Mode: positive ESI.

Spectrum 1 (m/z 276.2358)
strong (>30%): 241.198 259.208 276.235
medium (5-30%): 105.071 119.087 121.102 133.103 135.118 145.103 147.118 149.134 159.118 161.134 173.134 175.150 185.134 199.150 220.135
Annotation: Composition C18H30NO+; not identified further. Retention 0.2 min.
Peak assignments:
- 105.071 C8H9+
- 119.087 C9H11+
- 121.102 C9H13+
- 133.103 C10H13+
- 135.118 C10H15+
- 145.103 C11H13+
- 147.118 C11H15+
- 149.134 C11H17+
- 159.118 C12H15+
- 161.134 C12H17+
- 173.134 C13H17+
- 175.150 C13H19+
- 199.150 C15H19+
- 241.198 C18H25+
- 259.208 C18H27O+
- 276.235 C18H30NO+ precursor

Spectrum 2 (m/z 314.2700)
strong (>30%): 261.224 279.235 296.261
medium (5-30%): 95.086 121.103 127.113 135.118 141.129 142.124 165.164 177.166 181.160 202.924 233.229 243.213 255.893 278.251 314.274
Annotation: Composition C18H36NO3+; not identified further. Retention 0.7 min.
Peak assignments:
- 95.086 C7H11+
- 121.103 C9H13+
- 127.113 C8H15O+
- 135.118 C10H15+
- 141.129 C9H17O+
- 165.164 C12H21+
- 181.160 C12H21O+
- 233.229 C17H29+
- 243.213 C18H27+
- 261.224 C18H29O+
- 278.251 C18H32NO+
- 279.235 C18H31O2+
- 296.261 C18H34NO2+
- 314.274 C18H36NO3+ precursor

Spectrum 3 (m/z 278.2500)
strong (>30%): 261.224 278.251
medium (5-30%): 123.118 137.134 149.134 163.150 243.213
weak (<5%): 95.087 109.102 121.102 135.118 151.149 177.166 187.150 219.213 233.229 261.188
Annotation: Composition C18H32NO+; not identified further. Retention 0.8 min.
Peak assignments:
- 95.087 C7H11+
- 109.102 C8H13+
- 121.102 C9H13+
- 123.118 C9H15+
- 135.118 C10H15+
- 137.134 C10H17+
- 149.134 C11H17+
- 151.149 C11H19+
- 163.150 C12H19+
- 177.166 C13H21+
- 219.213 C16H27+
- 233.229 C17H29+
- 243.213 C18H27+
- 261.224 C18H29O+
- 278.251 C18H32NO+ precursor

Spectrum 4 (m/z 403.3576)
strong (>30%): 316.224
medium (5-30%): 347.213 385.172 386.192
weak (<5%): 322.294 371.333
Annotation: No confident match or formula. Retention 1.2 min.

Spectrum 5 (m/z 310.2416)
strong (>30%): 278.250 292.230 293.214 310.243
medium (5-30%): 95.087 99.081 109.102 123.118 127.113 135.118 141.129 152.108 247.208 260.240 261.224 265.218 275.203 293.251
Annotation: Composition C18H32NO3+; not identified further. Retention 1.2 min.
Peak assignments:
- 95.087 C7H11+
- 99.081 C6H11O+
- 109.102 C8H13+
- 123.118 C9H15+
- 127.113 C8H15O+
- 135.118 C10H15+
- 141.129 C9H17O+
- 152.108 C9H14NO+
- 247.208 C17H27O+
- 265.218 C17H29O2+
- 275.203 C18H27O2+
- 292.230 C18H30NO2+
- 293.214 C18H29O3+
- 310.243 C18H32NO3+ precursor

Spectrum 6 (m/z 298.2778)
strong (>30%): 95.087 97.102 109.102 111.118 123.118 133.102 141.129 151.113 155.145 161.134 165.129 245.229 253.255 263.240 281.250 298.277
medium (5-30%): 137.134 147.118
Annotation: Composition C18H36NO2+; not identified further. Retention 1.7 min.
Chance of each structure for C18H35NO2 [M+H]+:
- 10-oxooctadecanamide, CCCCCCCCC(=O)CCCCCCCCC(N)=O: 0.25
- 8-(3-octyloxiran-2-yl)octanamide, CCCCCCCCC1OC1CCCCCCCC(N)=O: 0.08
- none of these: 0.67
Peak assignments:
- 95.087 C7H11+
- 97.102 C7H13+
- 109.102 C8H13+
- 111.118 C8H15+
- 123.118 C9H15+
- 133.102 C10H13+
- 137.134 C10H17+
- 141.129 C9H17O+
- 147.118 C11H15+
- 151.113 C10H15O+
- 155.145 C10H19O+
- 161.134 C12H17+
- 245.229 C18H29+
- 253.255 C17H33O+
- 263.240 C18H31O+
- 281.250 C18H33O2+
- 298.277 C18H36NO2+ precursor

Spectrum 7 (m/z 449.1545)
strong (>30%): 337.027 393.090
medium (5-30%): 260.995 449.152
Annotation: No annotation. Retention 2.5 min.

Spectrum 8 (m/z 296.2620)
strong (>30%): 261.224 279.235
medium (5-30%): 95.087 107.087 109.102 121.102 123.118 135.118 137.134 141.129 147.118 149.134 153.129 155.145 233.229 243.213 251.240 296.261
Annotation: Composition C18H34NO2+; not identified further. Retention 3.5 min.
Peak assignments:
- 95.087 C7H11+
- 107.087 C8H11+
- 109.102 C8H13+
- 121.102 C9H13+
- 123.118 C9H15+
- 135.118 C10H15+
- 137.134 C10H17+
- 141.129 C9H17O+
- 147.118 C11H15+
- 149.134 C11H17+
- 153.129 C10H17O+
- 155.145 C10H19O+
- 233.229 C17H29+
- 243.213 C18H27+
- 251.240 C17H31O+
- 261.224 C18H29O+
- 279.235 C18H31O2+
- 296.261 C18H34NO2+ precursor

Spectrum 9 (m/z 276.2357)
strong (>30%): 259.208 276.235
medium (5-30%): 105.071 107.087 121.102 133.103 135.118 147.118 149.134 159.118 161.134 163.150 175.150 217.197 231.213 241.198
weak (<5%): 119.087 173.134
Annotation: Composition C18H30NO+; not identified further. Retention 3.8 min.
Peak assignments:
- 105.071 C8H9+
- 107.087 C8H11+
- 119.087 C9H11+
- 121.102 C9H13+
- 133.103 C10H13+
- 135.118 C10H15+
- 147.118 C11H15+
- 149.134 C11H17+
- 159.118 C12H15+
- 161.134 C12H17+
- 163.150 C12H19+
- 173.134 C13H17+
- 175.150 C13H19+
- 217.197 C16H25+
- 231.213 C17H27+
- 241.198 C18H25+
- 259.208 C18H27O+
- 276.235 C18H30NO+ precursor

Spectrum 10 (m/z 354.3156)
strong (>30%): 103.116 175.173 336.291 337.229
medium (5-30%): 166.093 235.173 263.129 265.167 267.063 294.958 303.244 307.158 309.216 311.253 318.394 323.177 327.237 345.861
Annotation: Unassigned. Retention 5.0 min.

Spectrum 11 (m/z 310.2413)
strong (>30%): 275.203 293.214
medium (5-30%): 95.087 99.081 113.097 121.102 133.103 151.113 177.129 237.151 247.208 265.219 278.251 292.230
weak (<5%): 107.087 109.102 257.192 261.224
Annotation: Composition C18H32NO3+; not identified further. Retention 5.4 min.
Peak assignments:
- 95.087 C7H11+
- 99.081 C6H11O+
- 107.087 C8H11+
- 109.102 C8H13+
- 113.097 C7H13O+
- 121.102 C9H13+
- 133.103 C10H13+
- 151.113 C10H15O+
- 177.129 C12H17O+
- 237.151 C14H21O3+
- 247.208 C17H27O+
- 257.192 C18H25O+
- 265.219 C17H29O2+
- 275.203 C18H27O2+
- 292.230 C18H30NO2+
- 293.214 C18H29O3+

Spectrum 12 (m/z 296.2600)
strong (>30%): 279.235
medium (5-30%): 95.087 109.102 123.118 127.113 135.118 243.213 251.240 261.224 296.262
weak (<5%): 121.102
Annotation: Composition C18H34NO2+; not identified further. Retention 5.6 min.
Peak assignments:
- 95.087 C7H11+
- 109.102 C8H13+
- 121.102 C9H13+
- 123.118 C9H15+
- 127.113 C8H15O+
- 135.118 C10H15+
- 243.213 C18H27+
- 251.240 C17H31O+
- 261.224 C18H29O+
- 279.235 C18H31O2+
- 296.262 C18H34NO2+ precursor

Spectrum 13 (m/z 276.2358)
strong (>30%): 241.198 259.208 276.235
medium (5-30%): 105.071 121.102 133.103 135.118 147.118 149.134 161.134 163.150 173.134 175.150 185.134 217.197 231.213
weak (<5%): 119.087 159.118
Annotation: Composition C18H30NO+; not identified further. Retention 5.9 min.
Peak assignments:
- 105.071 C8H9+
- 119.087 C9H11+
- 121.102 C9H13+
- 133.103 C10H13+
- 135.118 C10H15+
- 147.118 C11H15+
- 149.134 C11H17+
- 159.118 C12H15+
- 161.134 C12H17+
- 163.150 C12H19+
- 173.134 C13H17+
- 175.150 C13H19+
- 217.197 C16H25+
- 231.213 C17H27+
- 241.198 C18H25+
- 259.208 C18H27O+
- 276.235 C18H30NO+ precursor

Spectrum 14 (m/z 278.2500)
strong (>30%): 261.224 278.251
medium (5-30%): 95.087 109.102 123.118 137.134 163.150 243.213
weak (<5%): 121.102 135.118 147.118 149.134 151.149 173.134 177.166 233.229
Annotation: Composition C18H32NO+; not identified further. Retention 5.9 min.
Peak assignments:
- 95.087 C7H11+
- 109.102 C8H13+
- 121.102 C9H13+
- 123.118 C9H15+
- 135.118 C10H15+
- 137.134 C10H17+
- 147.118 C11H15+
- 149.134 C11H17+
- 151.149 C11H19+
- 163.150 C12H19+
- 177.166 C13H21+
- 233.229 C17H29+
- 243.213 C18H27+
- 261.224 C18H29O+
- 278.251 C18H32NO+ precursor

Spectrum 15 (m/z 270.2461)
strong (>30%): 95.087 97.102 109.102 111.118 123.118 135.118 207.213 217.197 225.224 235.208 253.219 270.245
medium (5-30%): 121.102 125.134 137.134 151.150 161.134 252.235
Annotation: Composition C16H32NO2+; not identified further. Retention 6.1 min.
Peak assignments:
- 95.087 C7H11+
- 97.102 C7H13+
- 109.102 C8H13+
- 111.118 C8H15+
- 121.102 C9H13+
- 123.118 C9H15+
- 125.134 C9H17+
- 135.118 C10H15+
- 137.134 C10H17+
- 151.150 C11H19+
- 207.213 C15H27+
- 217.197 C16H25+
- 225.224 C15H29O+
- 235.208 C16H27O+
- 252.235 C16H30NO+
- 253.219 C16H29O2+
- 270.245 C16H32NO2+ precursor

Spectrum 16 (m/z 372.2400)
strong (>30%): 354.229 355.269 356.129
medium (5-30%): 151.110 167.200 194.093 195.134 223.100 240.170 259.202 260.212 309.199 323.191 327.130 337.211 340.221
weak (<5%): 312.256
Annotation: Not annotated. Retention 6.7 min.

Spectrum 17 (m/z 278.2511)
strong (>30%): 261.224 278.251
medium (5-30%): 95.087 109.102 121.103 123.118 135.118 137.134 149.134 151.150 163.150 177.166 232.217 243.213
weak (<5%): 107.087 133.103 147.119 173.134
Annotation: Composition C18H32NO+; not identified further. Retention 6.9 min.
Peak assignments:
- 95.087 C7H11+
- 107.087 C8H11+
- 109.102 C8H13+
- 121.103 C9H13+
- 123.118 C9H15+
- 133.103 C10H13+
- 135.118 C10H15+
- 137.134 C10H17+
- 147.119 C11H15+
- 149.134 C11H17+
- 151.150 C11H19+
- 163.150 C12H19+
- 177.166 C13H21+
- 243.213 C18H27+
- 261.224 C18H29O+
- 278.251 C18H32NO+ precursor

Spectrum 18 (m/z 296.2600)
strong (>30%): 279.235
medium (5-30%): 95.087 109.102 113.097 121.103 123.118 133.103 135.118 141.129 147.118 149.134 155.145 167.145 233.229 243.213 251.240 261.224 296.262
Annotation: Composition C18H34NO2+; not identified further. Retention 7.0 min.
Peak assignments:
- 95.087 C7H11+
- 109.102 C8H13+
- 113.097 C7H13O+
- 121.103 C9H13+
- 123.118 C9H15+
- 133.103 C10H13+
- 135.118 C10H15+
- 141.129 C9H17O+
- 147.118 C11H15+
- 149.134 C11H17+
- 155.145 C10H19O+
- 167.145 C11H19O+
- 233.229 C17H29+
- 243.213 C18H27+
- 251.240 C17H31O+
- 261.224 C18H29O+
- 279.235 C18H31O2+
- 296.262 C18H34NO2+ precursor

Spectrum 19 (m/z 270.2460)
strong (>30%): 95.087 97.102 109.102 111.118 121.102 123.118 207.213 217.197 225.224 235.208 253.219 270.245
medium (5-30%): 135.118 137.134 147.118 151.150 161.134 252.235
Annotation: Composition C16H32NO2+; not identified further. Retention 7.2 min.
Peak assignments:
- 95.087 C7H11+
- 97.102 C7H13+
- 109.102 C8H13+
- 111.118 C8H15+
- 121.102 C9H13+
- 123.118 C9H15+
- 135.118 C10H15+
- 137.134 C10H17+
- 147.118 C11H15+
- 151.150 C11H19+
- 207.213 C15H27+
- 217.197 C16H25+
- 225.224 C15H29O+
- 235.208 C16H27O+
- 252.235 C16H30NO+
- 253.219 C16H29O2+
- 270.245 C16H32NO2+ precursor

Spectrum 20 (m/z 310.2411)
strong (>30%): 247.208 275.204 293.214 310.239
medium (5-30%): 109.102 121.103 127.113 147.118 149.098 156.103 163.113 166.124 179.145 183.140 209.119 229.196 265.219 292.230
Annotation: Composition C18H32NO3+; not identified further. Retention 7.6 min.
Peak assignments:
- 109.102 C8H13+
- 121.103 C9H13+
- 127.113 C8H15O+
- 147.118 C11H15+
- 149.098 C10H13O+
- 156.103 C8H14NO2+
- 163.113 C11H15O+
- 166.124 C10H16NO+
- 179.145 C12H19O+
- 183.140 C11H19O2+
- 209.119 C12H17O3+
- 229.196 C17H25+
- 247.208 C17H27O+
- 265.219 C17H29O2+
- 275.204 C18H27O2+
- 292.230 C18H30NO2+
- 293.214 C18H29O3+
- 310.239 C18H32NO3+ precursor

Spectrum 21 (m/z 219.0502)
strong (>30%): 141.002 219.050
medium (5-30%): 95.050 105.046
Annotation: Ion C12H11O2S+, likely [M+H]+ of C12H10O2S; structure open. Likely class: Benzene and substituted derivatives. Retention 7.7 min.
Chance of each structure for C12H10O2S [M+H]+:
- Diphenylsulfone, O=S(=O)(c1ccccc1)c1ccccc1: 0.44
- none of these: 0.56
Peak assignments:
- 95.050 C6H7O+
- 141.002 C6H5O2S+
- 219.050 C12H11O2S+ precursor

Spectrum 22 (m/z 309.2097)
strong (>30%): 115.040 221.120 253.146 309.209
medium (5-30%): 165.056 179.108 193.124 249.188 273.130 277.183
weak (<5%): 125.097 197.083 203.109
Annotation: Ion C18H29O4+, likely [M+H]+ of C18H28O4; structure open. Retention 7.8 min.
Peak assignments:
- 115.040 C5H7O3+
- 125.097 C8H13O+
- 165.056 C9H9O3+
- 179.108 C11H15O2+
- 193.124 C12H17O2+
- 197.083 C10H13O4+
- 221.120 C13H17O3+
- 249.188 C16H25O2+
- 253.146 C14H21O4+
- 277.183 C17H25O3+
- 309.209 C18H29O4+ precursor

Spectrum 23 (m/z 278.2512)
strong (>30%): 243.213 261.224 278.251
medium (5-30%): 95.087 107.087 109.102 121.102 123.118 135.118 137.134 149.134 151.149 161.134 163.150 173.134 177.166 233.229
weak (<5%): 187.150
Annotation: Composition C18H32NO+; not identified further. Retention 7.9 min.
Peak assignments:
- 95.087 C7H11+
- 107.087 C8H11+
- 109.102 C8H13+
- 121.102 C9H13+
- 123.118 C9H15+
- 135.118 C10H15+
- 137.134 C10H17+
- 149.134 C11H17+
- 151.149 C11H19+
- 161.134 C12H17+
- 163.150 C12H19+
- 177.166 C13H21+
- 233.229 C17H29+
- 243.213 C18H27+
- 261.224 C18H29O+
- 278.251 C18H32NO+ precursor

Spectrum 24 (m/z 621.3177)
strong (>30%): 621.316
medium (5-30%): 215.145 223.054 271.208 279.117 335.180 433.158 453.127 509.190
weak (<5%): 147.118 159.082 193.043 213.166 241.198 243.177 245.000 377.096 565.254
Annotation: Ion C33H51O7P2+, likely [M+H]+ of C33H50O7P2; structure open. Likely class: Benzene and substituted derivatives. Retention 8.2 min.
Chance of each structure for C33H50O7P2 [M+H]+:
- CC(C)(C)c1ccc(OP2OCC3(CO2)COP(=O)(Oc2ccc(C(C)(C)C)cc2C(C)(C)C)OC3)c(C(C)(C)C)c1: 0.30
- CC(C)(C)c1ccc(OP2(=O)OCC3(CO2)COP(=O)(c2ccc(C(C)(C)C)cc2C(C)(C)C)OC3)c(C(C)(C)C)c1 (in silico): 0.04
- none of these: 0.66
Peak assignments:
- 147.118 C11H15+
- 159.082 C11H11O+
- 213.166 C16H21+
- 215.145 C15H19O+
- 241.198 C18H25+
- 243.177 C17H23O+
- 271.208 C19H27O+
- 377.096 C15H23O7P2+
- 433.158 C19H31O7P2+
- 453.127 C21H27O7P2+
- 509.190 C25H35O7P2+
- 565.254 C29H43O7P2+
- 621.316 C33H51O7P2+ precursor

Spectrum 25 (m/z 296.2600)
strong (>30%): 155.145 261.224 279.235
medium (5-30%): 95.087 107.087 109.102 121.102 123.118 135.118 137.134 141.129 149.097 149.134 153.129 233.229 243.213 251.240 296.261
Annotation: Composition C18H34NO2+; not identified further. Retention 8.5 min.
Peak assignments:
- 95.087 C7H11+
- 107.087 C8H11+
- 109.102 C8H13+
- 121.102 C9H13+
- 123.118 C9H15+
- 135.118 C10H15+
- 137.134 C10H17+
- 141.129 C9H17O+
- 149.097 C10H13O+
- 149.134 C11H17+
- 153.129 C10H17O+
- 155.145 C10H19O+
- 233.229 C17H29+
- 243.213 C18H27+
- 251.240 C17H31O+
- 261.224 C18H29O+
- 279.235 C18H31O2+
- 296.261 C18H34NO2+ precursor

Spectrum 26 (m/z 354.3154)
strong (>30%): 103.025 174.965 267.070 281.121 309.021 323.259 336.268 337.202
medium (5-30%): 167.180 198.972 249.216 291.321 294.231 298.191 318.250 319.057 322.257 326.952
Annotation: No annotation. Retention 8.6 min.

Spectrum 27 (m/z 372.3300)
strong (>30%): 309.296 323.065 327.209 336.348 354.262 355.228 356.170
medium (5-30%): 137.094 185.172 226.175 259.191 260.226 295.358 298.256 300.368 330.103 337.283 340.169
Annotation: Unknown. Retention 9.0 min.

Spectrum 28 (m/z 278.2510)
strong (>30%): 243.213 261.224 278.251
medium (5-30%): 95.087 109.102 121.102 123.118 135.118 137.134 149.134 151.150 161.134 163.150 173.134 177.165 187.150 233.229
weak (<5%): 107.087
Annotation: Composition C18H32NO+; not identified further. Retention 9.1 min.
Peak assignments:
- 95.087 C7H11+
- 107.087 C8H11+
- 109.102 C8H13+
- 121.102 C9H13+
- 123.118 C9H15+
- 135.118 C10H15+
- 137.134 C10H17+
- 149.134 C11H17+
- 151.150 C11H19+
- 161.134 C12H17+
- 163.150 C12H19+
- 177.165 C13H21+
- 233.229 C17H29+
- 243.213 C18H27+
- 261.224 C18H29O+
- 278.251 C18H32NO+ precursor

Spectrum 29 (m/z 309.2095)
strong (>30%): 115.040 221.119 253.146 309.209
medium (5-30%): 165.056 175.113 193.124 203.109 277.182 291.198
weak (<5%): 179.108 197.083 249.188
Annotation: Ion C18H29O4+, likely [M+H]+ of C18H28O4; structure open. Retention 9.1 min.
Peak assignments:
- 115.040 C5H7O3+
- 165.056 C9H9O3+
- 175.113 C12H15O+
- 179.108 C11H15O2+
- 193.124 C12H17O2+
- 197.083 C10H13O4+
- 221.119 C13H17O3+
- 249.188 C16H25O2+
- 253.146 C14H21O4+
- 277.182 C17H25O3+
- 291.198 C18H27O3+
- 309.209 C18H29O4+ precursor

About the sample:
Source: Mus musculus
MS platform: LTQ Orbitrap Velos
Preparation in this study: Lipid extraction from about 2x10^5 dendritic cells; LC-MS in positive ion mode on an LTQ Orbitrap Velos.
Time: 0 h
Method: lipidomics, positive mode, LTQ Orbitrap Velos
Treatment: untreated
Material: dendritic cells
Project: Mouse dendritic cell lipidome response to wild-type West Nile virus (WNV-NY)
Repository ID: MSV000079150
